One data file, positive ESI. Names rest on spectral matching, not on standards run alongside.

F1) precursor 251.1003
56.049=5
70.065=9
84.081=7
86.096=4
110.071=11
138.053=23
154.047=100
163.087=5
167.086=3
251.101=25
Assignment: Ion C10H16N2NaO4+, likely [M+Na]+ of C10H16N2O4; structure open. Confidence 0.97. Retention time: 2.1 min.
Possible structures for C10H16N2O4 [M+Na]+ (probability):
1-[(2S)-2-acetamidopropanoyl]pyrrolidine-2-carboxylic acid, CC(=O)NC(C)C(=O)N1CCCC1C(=O)O, p=0.11
Hydroxyprolyl-Proline, O=C(O)C1CCCN1C(=O)C1CC(O)CN1, p=0.05
not listed, p=0.84
Peak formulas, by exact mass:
m/z 56.049 C3H6N+
m/z 70.065 C4H8N+
m/z 84.081 C5H10N+
m/z 86.096 C5H12N+
m/z 138.053 C5H9NNaO2+
m/z 154.047 C5H9NNaO3+ loss of C5H7NO
m/z 163.087 C9H11N2O+ loss of CH5NaO3
m/z 251.101 precursor

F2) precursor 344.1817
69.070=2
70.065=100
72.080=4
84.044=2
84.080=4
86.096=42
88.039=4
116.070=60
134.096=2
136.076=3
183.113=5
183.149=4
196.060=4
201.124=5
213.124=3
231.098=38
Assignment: Ion C15H26N3O6+, likely [M+H]+ of C15H25N3O6; structure open. Class: Polypeptides. Confidence 1.00. Retention time: 2.1 min.
Possible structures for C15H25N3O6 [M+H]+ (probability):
Ile-Asp-Pro, CCC(C)C(N)C(=O)NC(CC(=O)O)C(=O)N1CCCC1C(=O)O, p=0.49
Leu-Asp-Pro, CC(C)CC(N)C(=O)NC(CC(=O)O)C(=O)N1CCCC1C(=O)O, p=0.11
not listed, p=0.40
Peak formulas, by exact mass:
m/z 70.065 C4H8N+
m/z 84.080 C5H10N+
m/z 86.096 C5H12N+
m/z 116.070 C5H10NO2+
m/z 183.113 C9H15N2O2+
m/z 201.124 C9H17N2O3+
m/z 231.098 C9H15N2O5+

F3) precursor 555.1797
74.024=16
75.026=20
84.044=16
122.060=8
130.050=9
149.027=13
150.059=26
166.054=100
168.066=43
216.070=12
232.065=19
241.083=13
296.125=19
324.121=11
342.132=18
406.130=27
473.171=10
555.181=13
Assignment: Ion C20H35N4O10S2+, likely [M+H]+ of C20H34N4O10S2; structure open. Class: Carboxylic acids and derivatives. Confidence 0.92. Retention time: 2.1 min.
Peak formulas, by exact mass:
m/z 74.024 C2H4NO2+
m/z 75.026 C3H7S+
m/z 84.044 C4H6NO+
m/z 122.060 C7H8NO+
m/z 130.050 C5H8NO3+
m/z 149.027 C5H9O3S+
m/z 150.059 C5H12NO2S+
m/z 166.054 C5H12NO3S+
m/z 168.066 C8H10NO3+
m/z 241.083 C11H17N2S2+
m/z 324.121 C11H22N3O6S+
m/z 342.132 C11H24N3O7S+
m/z 406.130 C12H28N3O8S2+
m/z 473.171 C19H29N4O8S+ loss of CH6O2S
m/z 555.181 precursor

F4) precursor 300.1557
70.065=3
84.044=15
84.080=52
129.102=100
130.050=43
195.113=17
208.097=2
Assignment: The ion is C13H22N3O5+. Confidence 0.99. Retention time: 2.2 min.
Possible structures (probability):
CC(=O)NC(CCC(=O)NC1CCCCNC1=O)C(=O)O as [M+H]+ (in silico), p=0.19
CC(=O)NC(CCC(=O)O)C(=O)NC(CCCCN)C(=O)O as [M+H-H2O]+, p=0.10
not listed, p=0.71
Peak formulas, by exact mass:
m/z 84.044 C4H6NO+
m/z 84.080 C5H10N+
m/z 129.102 C6H13N2O+
m/z 130.050 C5H8NO3+
m/z 195.113 C10H15N2O2+

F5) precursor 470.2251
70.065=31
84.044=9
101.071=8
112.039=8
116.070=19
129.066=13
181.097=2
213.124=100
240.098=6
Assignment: The ion is C20H32N5O8+. Class: Polypeptides. Confidence 1.00. Retention time: 2.0 min.
Peak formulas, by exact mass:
m/z 70.065 C4H8N+
m/z 84.044 C4H6NO+
m/z 101.071 C4H9N2O+
m/z 112.039 C5H6NO2+
m/z 116.070 C5H10NO2+
m/z 129.066 C5H9N2O2+
m/z 213.124 C10H17N2O3+
m/z 240.098 C10H14N3O4+

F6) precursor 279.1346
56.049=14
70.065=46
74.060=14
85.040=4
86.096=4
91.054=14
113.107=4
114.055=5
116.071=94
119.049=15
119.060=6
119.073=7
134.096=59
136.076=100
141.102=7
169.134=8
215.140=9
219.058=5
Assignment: Tentative: tyrosyl-proline (C14H18N2O4, [M+H]+), C(N)(Cc1ccc(O)cc1)C(=O)N1CCCC1C(=O)O, or a close isomer. Retention time: 2.0 min.
Peak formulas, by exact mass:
m/z 70.065 C4H8N+
m/z 91.054 C7H7+
m/z 114.055 C5H8NO2+
m/z 116.071 C5H10NO2+
m/z 119.049 C8H7O+
m/z 136.076 C8H10NO+

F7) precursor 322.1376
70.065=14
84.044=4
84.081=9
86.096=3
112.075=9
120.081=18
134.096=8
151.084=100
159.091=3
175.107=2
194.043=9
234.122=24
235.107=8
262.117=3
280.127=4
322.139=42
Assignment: Ion C13H21N3NaO5+, likely [M+Na]+ of C13H21N3O5; structure open. Class: Carboxylic acids and derivatives. Confidence 0.95. Retention time: 2.2 min.
Peak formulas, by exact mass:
m/z 70.065 C4H8N+
m/z 84.081 C5H10N+
m/z 112.075 C6H10NO+
m/z 120.081 C8H10N+
m/z 134.096 C9H12N+
m/z 151.084 C6H12N2NaO+
m/z 194.043 C7H9NNaO4+
m/z 234.122 C10H17N3NaO2+ loss of C3H4O3
m/z 322.139 precursor

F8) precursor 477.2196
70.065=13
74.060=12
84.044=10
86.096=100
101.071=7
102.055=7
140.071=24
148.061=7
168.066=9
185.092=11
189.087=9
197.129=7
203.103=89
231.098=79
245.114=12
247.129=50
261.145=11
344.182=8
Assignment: Ion C19H33N4O10+, likely [M+H]+ of C19H32N4O10; structure open. Class: Polypeptides. Confidence 0.99. Retention time: 2.1 min.
Peak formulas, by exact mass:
m/z 70.065 C4H8N+
m/z 74.060 C3H8NO+
m/z 84.044 C4H6NO+
m/z 86.096 C5H12N+
m/z 101.071 C4H9N2O+
m/z 102.055 C4H8NO2+
m/z 140.071 C7H10NO2+
m/z 148.061 C5H10NO4+
m/z 168.066 C8H10NO3+
m/z 185.092 C8H13N2O3+
m/z 189.087 C7H13N2O4+
m/z 197.129 C10H17N2O2+
m/z 203.103 C8H15N2O4+
m/z 231.098 C9H15N2O5+
m/z 245.114 C10H17N2O5+
m/z 247.129 C10H19N2O5+
m/z 261.145 C11H21N2O5+
m/z 344.182 C15H26N3O6+

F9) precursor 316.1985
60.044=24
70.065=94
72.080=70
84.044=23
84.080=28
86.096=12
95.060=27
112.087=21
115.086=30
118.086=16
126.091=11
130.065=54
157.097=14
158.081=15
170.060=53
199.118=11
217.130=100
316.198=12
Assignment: Ion C13H26N5O4+, likely [M+H]+ of C13H25N5O4; structure open. Class: Carboxylic acids and derivatives. Confidence 0.99. Retention time: 2.1 min.
Possible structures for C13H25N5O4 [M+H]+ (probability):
CC(=O)NC(CCCN=C(N)N)C(=O)NC(C(=O)O)C(C)C, p=0.20
not listed, p=0.80
Peak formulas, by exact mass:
m/z 60.044 C2H6NO+
m/z 70.065 C4H8N+
m/z 72.080 C4H10N+
m/z 84.044 C4H6NO+
m/z 84.080 C5H10N+
m/z 86.096 C5H12N+
m/z 95.060 C5H7N2+
m/z 112.087 C5H10N3+
m/z 115.086 C5H11N2O+
m/z 118.086 C5H12NO2+
m/z 126.091 C7H12NO+
m/z 130.065 C9H8N+
m/z 157.097 C7H13N2O2+
m/z 158.081 C7H12NO3+
m/z 170.060 C11H8NO+
m/z 199.118 C8H15N4O2+
m/z 217.130 C8H17N4O3+ loss of C5H9NO
m/z 316.198 precursor

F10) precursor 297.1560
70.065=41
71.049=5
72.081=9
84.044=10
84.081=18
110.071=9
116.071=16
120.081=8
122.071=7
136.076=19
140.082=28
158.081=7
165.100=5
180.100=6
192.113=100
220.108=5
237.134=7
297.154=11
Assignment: Ion C13H21N4O4+, likely [M+H]+ of C13H20N4O4; structure open. Confidence 0.92. Retention time: 2.2 min.
Possible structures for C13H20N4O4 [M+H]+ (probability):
CC(=O)NC(CCCNc1nc(C)c(O)c(C)n1)C(=O)O (in silico), p=0.12
CC(=O)NC(CCCNc1nc(C)cc(CO)n1)C(=O)O (in silico), p=0.08
not listed, p=0.80
Peak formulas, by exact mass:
m/z 70.065 C4H8N+
m/z 71.049 C4H7O+
m/z 72.081 C4H10N+
m/z 84.044 C4H6NO+
m/z 84.081 C5H10N+
m/z 110.071 C5H8N3+
m/z 116.071 C5H10NO2+
m/z 120.081 C8H10N+
m/z 122.071 C6H8N3+
m/z 136.076 C8H10NO+
m/z 140.082 C6H10N3O+
m/z 158.081 C7H12NO3+
m/z 192.113 C10H14N3O+
m/z 220.108 C11H14N3O2+ loss of C2H7NO2
m/z 237.134 C11H17N4O2+ loss of C2H4O2
m/z 297.154 precursor

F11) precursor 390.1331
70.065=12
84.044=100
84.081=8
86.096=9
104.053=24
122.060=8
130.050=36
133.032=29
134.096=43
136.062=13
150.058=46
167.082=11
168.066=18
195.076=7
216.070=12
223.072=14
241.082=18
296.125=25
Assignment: The ion is C15H24N3O7S+. Class: Carboxylic acids and derivatives. Confidence 0.93. Retention time: 1.9 min.
Peak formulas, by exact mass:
m/z 70.065 C4H8N+
m/z 84.044 C4H6NO+
m/z 84.081 C5H10N+
m/z 86.096 C5H12N+
m/z 104.053 C4H10NS+
m/z 122.060 C7H8NO+
m/z 130.050 C5H8NO3+
m/z 133.032 C5H9O2S+
m/z 134.096 C9H12N+
m/z 150.058 C5H12NO2S+
m/z 167.082 C8H11N2O2+
m/z 168.066 C8H10NO3+
m/z 195.076 C9H11N2O3+
m/z 216.070 C9H14NO3S+
m/z 223.072 C10H11N2O4+
m/z 241.082 C10H13N2O5+

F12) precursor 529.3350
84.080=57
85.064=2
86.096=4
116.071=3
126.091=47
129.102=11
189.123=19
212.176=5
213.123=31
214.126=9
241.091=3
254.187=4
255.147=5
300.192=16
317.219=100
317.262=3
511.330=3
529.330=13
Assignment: Ion C24H45N6O7+, likely [M+H]+ of C24H44N6O7; structure open. Class: Carboxylic acids and derivatives. Confidence 0.97. Retention time: 2.0 min.
Peak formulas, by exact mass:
m/z 84.080 C5H10N+
m/z 126.091 C7H12NO+
m/z 129.102 C6H13N2O+
m/z 189.123 C8H17N2O3+
m/z 212.176 C11H22N3O+
m/z 213.123 C10H17N2O3+
m/z 254.187 C13H24N3O2+
m/z 300.192 C14H26N3O4+
m/z 317.219 C14H29N4O4+
m/z 529.330 precursor

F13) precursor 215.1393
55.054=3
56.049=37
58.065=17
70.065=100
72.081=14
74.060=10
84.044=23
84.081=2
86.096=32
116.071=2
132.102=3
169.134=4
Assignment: The ion is C10H19N2O3+. May be an in-source fragment. Confidence 1.00. Retention time: 2.1 min.
Peak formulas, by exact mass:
m/z 56.049 C3H6N+
m/z 58.065 C3H8N+
m/z 70.065 C4H8N+
m/z 72.081 C4H10N+
m/z 74.060 C3H8NO+
m/z 84.044 C4H6NO+
m/z 86.096 C5H12N+
m/z 169.134 C9H17N2O+ loss of CH2O2

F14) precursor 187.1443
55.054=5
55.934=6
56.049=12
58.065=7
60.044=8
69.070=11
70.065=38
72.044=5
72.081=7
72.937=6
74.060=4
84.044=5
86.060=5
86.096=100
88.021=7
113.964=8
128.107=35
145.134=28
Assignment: The ion is C9H19N2O2+. Class: Carboxylic acids and derivatives. May be an in-source fragment. Confidence 1.00. Retention time: 2.1 min.
Peak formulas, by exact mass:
m/z 55.054 C4H7+
m/z 56.049 C3H6N+
m/z 58.065 C3H8N+
m/z 60.044 C2H6NO+
m/z 69.070 C5H9+
m/z 70.065 C4H8N+
m/z 72.044 C3H6NO+
m/z 72.081 C4H10N+
m/z 74.060 C3H8NO+
m/z 84.044 C4H6NO+
m/z 86.060 C4H8NO+
m/z 86.096 C5H12N+
m/z 128.107 C7H14NO+ loss of C2H5NO
m/z 145.134 C7H17N2O+ loss of C2H2O

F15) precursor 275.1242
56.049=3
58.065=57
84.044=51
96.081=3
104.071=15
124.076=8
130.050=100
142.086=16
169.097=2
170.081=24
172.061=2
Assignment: Ion C11H19N2O6+, likely [M+H]+ of C11H18N2O6; structure open. Class: Carboxylic acids and derivatives. Confidence 0.99. Retention time: 2.0 min.
Possible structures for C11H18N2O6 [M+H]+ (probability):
CCC(NC(=O)CCC(NC(C)=O)C(=O)O)C(=O)O (in silico), p=0.22
not listed, p=0.78
Peak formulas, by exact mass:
m/z 58.065 C3H8N+
m/z 84.044 C4H6NO+
m/z 104.071 C4H10NO2+
m/z 124.076 C7H10NO+
m/z 130.050 C5H8NO3+
m/z 142.086 C7H12NO2+
m/z 170.081 C8H12NO3+

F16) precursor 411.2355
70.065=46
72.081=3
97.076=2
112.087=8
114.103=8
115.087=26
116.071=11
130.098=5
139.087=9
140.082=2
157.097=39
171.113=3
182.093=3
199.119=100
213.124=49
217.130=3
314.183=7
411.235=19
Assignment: Ion C18H31N6O5+, likely [M+H]+ of C18H30N6O5; structure open. Class: Polypeptides. Confidence 1.00. Retention time: 2.1 min.
Possible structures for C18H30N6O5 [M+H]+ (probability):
CC(=O)NC(CCCNC(=N)N)C(=O)N1CCCC1C(=O)N1CCCC1C(=O)O (in silico), p=0.16
not listed, p=0.84
Peak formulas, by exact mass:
m/z 70.065 C4H8N+
m/z 112.087 C5H10N3+
m/z 114.103 C5H12N3+
m/z 115.087 C5H11N2O+
m/z 116.071 C5H10NO2+
m/z 130.098 C5H12N3O+
m/z 139.087 C7H11N2O+
m/z 157.097 C7H13N2O2+
m/z 199.119 C8H15N4O2+
m/z 213.124 C10H17N2O3+
m/z 314.183 C13H24N5O4+ loss of C5H7NO
m/z 411.235 precursor

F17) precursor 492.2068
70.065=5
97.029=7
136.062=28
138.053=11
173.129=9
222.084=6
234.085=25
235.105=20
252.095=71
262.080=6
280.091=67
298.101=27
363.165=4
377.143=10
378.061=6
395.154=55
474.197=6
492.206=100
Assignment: Ion C20H31N5NaO8+, likely [M+Na]+ of C20H31N5O8; structure open. Class: Polypeptides. Confidence 0.99. Retention time: 2.0 min.
Possible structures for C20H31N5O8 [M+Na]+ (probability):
CC(=O)NC(CO)C(=O)NC(CCC(N)=O)C(=O)N1CCCC1C(=O)N1CCCC1C(=O)O (in silico), p=0.16
not listed, p=0.84
Peak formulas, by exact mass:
m/z 70.065 C4H8N+
m/z 97.029 C5H5O2+
m/z 136.062 C5H6N5+
m/z 138.053 C5H9NNaO2+
m/z 173.129 C8H17N2O2+
m/z 234.085 C9H13N3NaO3+
m/z 235.105 C10H16N2NaO3+
m/z 252.095 C9H15N3NaO4+
m/z 262.080 C10H13N3NaO4+
m/z 280.091 C10H15N3NaO5+
m/z 298.101 C10H17N3NaO6+
m/z 377.143 C15H22N4NaO6+
m/z 395.154 C15H24N4NaO7+ loss of C5H7NO
m/z 474.197 C20H29N5NaO7+ loss of H2O
m/z 492.206 precursor

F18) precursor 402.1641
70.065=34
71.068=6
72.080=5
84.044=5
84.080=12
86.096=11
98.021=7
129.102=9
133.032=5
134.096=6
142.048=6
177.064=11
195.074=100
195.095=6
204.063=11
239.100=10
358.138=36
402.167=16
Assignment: Ion C18H25N3NaO6+, likely [M+Na]+ of C18H25N3O6; structure open. Another ion of the same compound would help confirm this. Confidence 0.93. Retention time: 2.1 min.
Peak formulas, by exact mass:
m/z 70.065 C4H8N+
m/z 72.080 C4H10N+
m/z 84.044 C4H6NO+
m/z 84.080 C5H10N+
m/z 86.096 C5H12N+
m/z 98.021 C2H5NNaO2+
m/z 129.102 C6H13N2O+
m/z 134.096 C9H12N+
m/z 142.048 C4H9NNaO3+
m/z 177.064 C7H10N2NaO2+
m/z 195.074 C7H12N2NaO3+
m/z 204.063 C9H11NNaO3+
m/z 239.100 C9H16N2NaO4+
m/z 402.167 precursor

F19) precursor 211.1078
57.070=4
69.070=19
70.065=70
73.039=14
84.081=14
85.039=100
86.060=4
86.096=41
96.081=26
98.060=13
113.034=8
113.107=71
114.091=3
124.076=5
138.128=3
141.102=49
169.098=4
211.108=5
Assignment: The ion is C10H15N2O3+. Class: Carboxylic acids and derivatives. Confidence 0.99. Retention time: 2.2 min.
Peak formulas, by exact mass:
m/z 69.070 C5H9+
m/z 70.065 C4H8N+
m/z 73.039 C2H5N2O+
m/z 84.081 C5H10N+
m/z 85.039 C3H5N2O+
m/z 86.096 C5H12N+
m/z 96.081 C6H10N+
m/z 98.060 C5H8NO+
m/z 113.034 C4H5N2O2+ loss of C6H10O
m/z 113.107 C6H13N2+ loss of C4H2O3
m/z 124.076 C7H10NO+ loss of C3H5NO2
m/z 141.102 C7H13N2O+ loss of C3H2O2
m/z 169.098 C8H13N2O2+ loss of C2H2O
m/z 211.108 precursor

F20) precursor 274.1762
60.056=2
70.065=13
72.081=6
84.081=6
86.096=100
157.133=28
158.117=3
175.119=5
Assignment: Ion C12H24N3O4+, likely [M+H]+ of C12H23N3O4; structure open. Class: Polypeptides. Confidence 0.98. Retention time: 2.1 min.
Possible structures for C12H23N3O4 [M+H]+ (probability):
Ile-Ala-Ala, CCC(C)C(N)C(=O)NC(C)C(=O)NC(C)C(=O)O, p=0.15
Leu-Ala-Ala, CC(C)CC(N)C(=O)NC(C)C(=O)NC(C)C(=O)O, p=0.11
not listed, p=0.74
Peak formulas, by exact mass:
m/z 70.065 C4H8N+
m/z 72.081 C4H10N+
m/z 84.081 C5H10N+
m/z 86.096 C5H12N+
m/z 157.133 C8H17N2O+

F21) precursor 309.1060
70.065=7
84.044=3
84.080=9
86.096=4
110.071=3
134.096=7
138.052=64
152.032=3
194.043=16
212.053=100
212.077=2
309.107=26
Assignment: Ion C12H18N2NaO6+, likely [M+Na]+ of C12H18N2O6; structure open. Class: Carboxylic acids and derivatives. Confidence 0.99. Retention time: 2.0 min.
Possible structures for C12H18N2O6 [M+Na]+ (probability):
CC(=O)NC(CCC(=O)O)C(=O)N1CCCC1C(=O)O (in silico), p=0.21
not listed, p=0.79
Peak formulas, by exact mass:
m/z 70.065 C4H8N+
m/z 84.080 C5H10N+
m/z 134.096 C9H12N+
m/z 138.052 C5H9NNaO2+
m/z 194.043 C7H9NNaO4+
m/z 212.053 C7H11NNaO5+ loss of C5H7NO
m/z 309.107 precursor

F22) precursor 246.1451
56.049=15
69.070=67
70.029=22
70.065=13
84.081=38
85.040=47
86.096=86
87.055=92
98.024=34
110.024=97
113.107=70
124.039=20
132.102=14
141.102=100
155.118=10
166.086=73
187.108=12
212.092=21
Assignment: Ion C10H20N3O4+, likely [M+H]+ of C10H19N3O4; structure open. Class: Carboxylic acids and derivatives. Confidence 0.97. Retention time: 2.0 min.
Peak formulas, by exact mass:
m/z 56.049 C3H6N+
m/z 69.070 C5H9+
m/z 70.029 C3H4NO+
m/z 70.065 C4H8N+
m/z 84.081 C5H10N+
m/z 85.040 C3H5N2O+
m/z 86.096 C5H12N+
m/z 87.055 C3H7N2O+
m/z 98.024 C4H4NO2+
m/z 110.024 C5H4NO2+
m/z 113.107 C6H13N2+
m/z 124.039 C6H6NO2+
m/z 132.102 C6H14NO2+
m/z 141.102 C7H13N2O+
m/z 155.118 C8H15N2O+ loss of C2H5NO3
m/z 166.086 C9H12NO2+ loss of CH8N2O2
m/z 187.108 C8H15N2O3+ loss of C2H5NO

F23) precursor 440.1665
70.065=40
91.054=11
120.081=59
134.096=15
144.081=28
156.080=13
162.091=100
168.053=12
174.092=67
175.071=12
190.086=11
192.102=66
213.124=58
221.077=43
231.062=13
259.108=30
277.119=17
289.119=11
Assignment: Ion C19H26N3O9+, likely [M+H]+ of C19H25N3O9; structure open. Confidence 0.94. Retention time: 2.1 min.
Peak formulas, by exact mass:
m/z 70.065 C4H8N+
m/z 91.054 C7H7+
m/z 120.081 C8H10N+
m/z 134.096 C9H12N+
m/z 144.081 C10H10N+
m/z 156.080 C11H10N+
m/z 162.091 C10H12NO+
m/z 168.053 C7H8N2O3+•
m/z 174.092 C11H12NO+
m/z 175.071 C6H11N2O4+
m/z 190.086 C11H12NO2+
m/z 192.102 C11H14NO2+
m/z 213.124 C10H17N2O3+
m/z 221.077 C7H13N2O6+
m/z 231.062 C8H11N2O6+
m/z 259.108 C14H15N2O3+
m/z 277.119 C14H17N2O4+
m/z 289.119 C15H17N2O4+

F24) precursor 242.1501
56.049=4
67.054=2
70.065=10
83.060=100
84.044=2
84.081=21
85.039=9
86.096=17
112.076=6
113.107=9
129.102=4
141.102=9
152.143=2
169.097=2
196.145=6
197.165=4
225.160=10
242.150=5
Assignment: Ion C11H20N3O3+, likely [M+H]+ of C11H19N3O3; structure open. Class: Carboxylic acids and derivatives. Confidence 0.83. Retention time: 2.1 min.
Possible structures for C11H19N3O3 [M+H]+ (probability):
CC(C)CC(NC(=O)C1CCC(N)=N1)C(=O)O (in silico), p=0.10
CCC(C)C(NC(=O)C1CCC(N)=N1)C(=O)O (in silico), p=0.09
not listed, p=0.81
Peak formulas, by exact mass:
m/z 56.049 C3H6N+
m/z 70.065 C4H8N+
m/z 83.060 C4H7N2+
m/z 84.081 C5H10N+
m/z 85.039 C3H5N2O+
m/z 86.096 C5H12N+
m/z 112.076 C6H10NO+
m/z 113.107 C6H13N2+
m/z 129.102 C6H13N2O+
m/z 141.102 C7H13N2O+
m/z 196.145 C10H18N3O+ loss of CH2O2
m/z 242.150 precursor

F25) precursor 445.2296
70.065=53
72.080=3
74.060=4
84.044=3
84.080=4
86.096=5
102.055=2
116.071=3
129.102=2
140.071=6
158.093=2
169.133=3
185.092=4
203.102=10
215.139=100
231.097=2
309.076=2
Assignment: Ion C19H33N4O8+, likely [M+H]+ of C19H32N4O8; structure open. Class: Polypeptides. Confidence 0.99. Retention time: 2.1 min.
Possible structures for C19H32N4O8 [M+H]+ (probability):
CC(C)C(NC(=O)C1CCCN1C(=O)C(CCC(=O)O)NC(=O)C(N)C(C)O)C(=O)O (in silico), p=0.16
not listed, p=0.84
Peak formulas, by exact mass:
m/z 70.065 C4H8N+
m/z 86.096 C5H12N+
m/z 140.071 C7H10NO2+
m/z 203.102 C8H15N2O4+
m/z 215.139 C10H19N2O3+

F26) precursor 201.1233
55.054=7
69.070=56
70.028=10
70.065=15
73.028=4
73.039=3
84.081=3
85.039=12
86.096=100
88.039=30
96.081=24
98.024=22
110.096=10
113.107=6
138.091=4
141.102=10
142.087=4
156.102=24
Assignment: The ion is C9H17N2O3+. May be an in-source fragment. Confidence 0.98. Retention time: 2.0 min.
Peak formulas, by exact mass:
m/z 55.054 C4H7+
m/z 69.070 C5H9+
m/z 70.028 C3H4NO+
m/z 70.065 C4H8N+
m/z 85.039 C3H5N2O+
m/z 86.096 C5H12N+
m/z 88.039 C3H6NO2+
m/z 96.081 C6H10N+
m/z 98.024 C4H4NO2+
m/z 110.096 C7H12N+ loss of C2H5NO3
m/z 113.107 C6H13N2+ loss of C3H4O3
m/z 138.091 C8H12NO+ loss of CH5NO2
m/z 141.102 C7H13N2O+ loss of C2H4O2
m/z 156.102 C8H14NO2+ loss of CH3NO

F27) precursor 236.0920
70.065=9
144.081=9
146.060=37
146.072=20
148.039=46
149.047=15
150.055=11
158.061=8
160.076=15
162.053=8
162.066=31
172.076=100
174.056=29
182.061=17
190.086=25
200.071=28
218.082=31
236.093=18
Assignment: Ion C12H14NO4+, likely [M+H]+ of C12H13NO4; structure open. Confidence 0.91. Retention time: 2.1 min.
Peak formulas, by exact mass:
m/z 70.065 C4H8N+
m/z 144.081 C10H10N+ loss of C2H4O4
m/z 146.060 C9H8NO+ loss of C3H6O3
m/z 146.072 C10H10O+•
m/z 148.039 C8H6NO2+ loss of C4H8O2
m/z 149.047 C8H7NO2+•
m/z 150.055 C8H8NO2+ loss of C4H6O2
m/z 158.061 C10H8NO+ loss of C2H6O3
m/z 160.076 C10H10NO+ loss of C2H4O3
m/z 172.076 C11H10NO+ loss of CH2O2 + H2O
m/z 174.056 C10H8NO2+ loss of C2H6O2
m/z 182.061 C12H8NO+ loss of 3 H2O
m/z 190.086 C11H12NO2+ loss of CH2O2
m/z 200.071 C12H10NO2+ loss of 2 H2O
m/z 218.082 C12H12NO3+ loss of H2O
m/z 236.093 precursor

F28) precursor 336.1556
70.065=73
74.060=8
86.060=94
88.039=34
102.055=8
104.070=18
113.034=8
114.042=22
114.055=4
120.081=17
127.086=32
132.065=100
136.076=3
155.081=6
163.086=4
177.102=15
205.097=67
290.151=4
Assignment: Ion C16H22N3O5+, likely [M+H]+ of C16H21N3O5; structure open. Confidence 0.86. Retention time: 1.9 min.
Peak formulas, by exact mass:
m/z 70.065 C4H8N+
m/z 74.060 C3H8NO+
m/z 86.060 C4H8NO+
m/z 88.039 C3H6NO2+
m/z 102.055 C4H8NO2+
m/z 104.070 C4H10NO2+
m/z 113.034 C4H5N2O2+
m/z 120.081 C8H10N+
m/z 127.086 C6H11N2O+
m/z 132.065 C5H10NO3+
m/z 155.081 C7H11N2O2+
m/z 177.102 C10H13N2O+
m/z 205.097 C11H13N2O2+

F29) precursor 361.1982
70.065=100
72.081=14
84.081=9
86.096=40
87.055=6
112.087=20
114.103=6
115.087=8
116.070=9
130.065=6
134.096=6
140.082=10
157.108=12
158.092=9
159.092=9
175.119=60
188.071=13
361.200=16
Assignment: Ion C17H25N6O3+, likely [M+H]+ of C17H24N6O3; structure open. Class: Carboxylic acids and derivatives. Confidence 0.94. Retention time: 2.1 min.
Possible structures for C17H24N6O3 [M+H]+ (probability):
N=C(N)NCCCC(N)C(=O)NC(Cc1c[nH]c2ccccc12)C(=O)O, p=0.19
not listed, p=0.81
Peak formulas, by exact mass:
m/z 70.065 C4H8N+
m/z 72.081 C4H10N+
m/z 84.081 C5H10N+
m/z 86.096 C5H12N+
m/z 87.055 C3H7N2O+
m/z 112.087 C5H10N3+
m/z 114.103 C5H12N3+
m/z 115.087 C5H11N2O+
m/z 116.070 C5H10NO2+
m/z 130.065 C9H8N+
m/z 134.096 C9H12N+
m/z 140.082 C6H10N3O+
m/z 157.108 C6H13N4O+
m/z 158.092 C6H12N3O2+
m/z 159.092 C10H11N2+
m/z 175.119 C6H15N4O2+
m/z 188.071 C11H10NO2+
m/z 361.200 precursor

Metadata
Organism: Amycolatopsis japonicum
Acquired on: Orbitrap ID-X
Preparation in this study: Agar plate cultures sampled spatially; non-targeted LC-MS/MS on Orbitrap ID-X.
Setting: agar plate
Study: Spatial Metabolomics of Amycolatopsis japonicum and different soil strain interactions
